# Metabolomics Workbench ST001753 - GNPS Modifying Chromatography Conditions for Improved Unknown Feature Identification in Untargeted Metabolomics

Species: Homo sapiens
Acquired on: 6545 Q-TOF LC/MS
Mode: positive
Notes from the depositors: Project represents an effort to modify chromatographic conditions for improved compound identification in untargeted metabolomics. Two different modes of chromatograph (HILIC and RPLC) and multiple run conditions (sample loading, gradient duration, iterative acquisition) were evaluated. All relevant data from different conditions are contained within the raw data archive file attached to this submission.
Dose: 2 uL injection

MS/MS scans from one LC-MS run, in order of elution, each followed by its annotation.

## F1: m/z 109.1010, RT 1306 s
79.0535=999 C6H7+ (C2H6 lost)
55.0553=779
43.0539=672 C3H7+ (C5H6 lost)
41.0385=650 C3H5+ (C5H8 lost)
92.0483=546
67.0536=508 C5H7+ (C3H6 lost)
53.0393=478 C4H5+ (C4H8 lost)
80.0479=433
69.0693=365 C5H9+ (C3H4 lost)
74.0153=359
65.0397=356
77.0362=254
109.1029=225
81.0714=215
82.0644=187
Annotation: Ion formula C8H13+; adduct and structure open. Possibly formed in the source. Estimated probability 0.92.

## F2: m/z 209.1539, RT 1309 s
55.0542=999 C4H7+
81.0690=920 C6H9+
121.0646=839 C8H9O+ (C5H12O lost)
45.0339=743 C2H5O+
43.0173=640 C2H3O+
91.0543=579 C7H7+
119.0863=465 C9H11+ (C4H10O2 lost)
85.0661=457
67.0552=449
145.0982=421
105.0672=377
150.1014=319
83.0481=270
77.0377=216 C6H5+
93.0706=204 C7H9+
79.0523=188
94.0707=177
131.0869=171
Annotation: Ion formula C13H21O2+; adduct and structure open. Estimated probability 0.98.

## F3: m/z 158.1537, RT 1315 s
57.0702=999 C4H9+
102.0913=985 C5H12NO+ (C4H8 lost)
158.1526=381 C9H20NO+ (precursor)
46.0278=373 CH4NO+
138.0308=225
43.0536=114 C3H7+
Annotation: C9H20NO+; most likely C9H19NO as [M+H]+. No structure assigned. Estimated probability 0.98.

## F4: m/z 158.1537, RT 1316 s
102.0913=999 C5H12NO+ (C4H8 lost)
57.0702=816 C4H9+
41.0386=530 C3H5+
43.0186=322 C2H3O+
46.0284=255 CH4NO+
60.0655=164
74.0590=74
58.0630=42
71.0622=32
Annotation: C9H20NO+; most likely C9H19NO as [M+H]+. No structure assigned. Likely class: Carboxylic acids and derivatives. Estimated probability 0.96.

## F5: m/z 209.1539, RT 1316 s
81.0707=999 C6H9+
131.0855=732 C10H11+ (C3H10O2 lost)
93.0708=473 C7H9+
55.0537=467 C4H7+
99.0433=466 C5H7O2+
111.0854=463
109.1005=409 C8H13+
95.0838=352
91.0517=316
191.1056=303
121.1013=283 C9H13+ (C4H8O2 lost)
164.1424=282
109.0612=281
107.0827=272
173.1319=242 C13H17+ (2 H2O lost)
69.0698=240 C5H9+
105.0705=233 C8H9+
71.0480=215
Annotation: Ion formula C13H21O2+; adduct and structure open. Estimated probability 0.92.
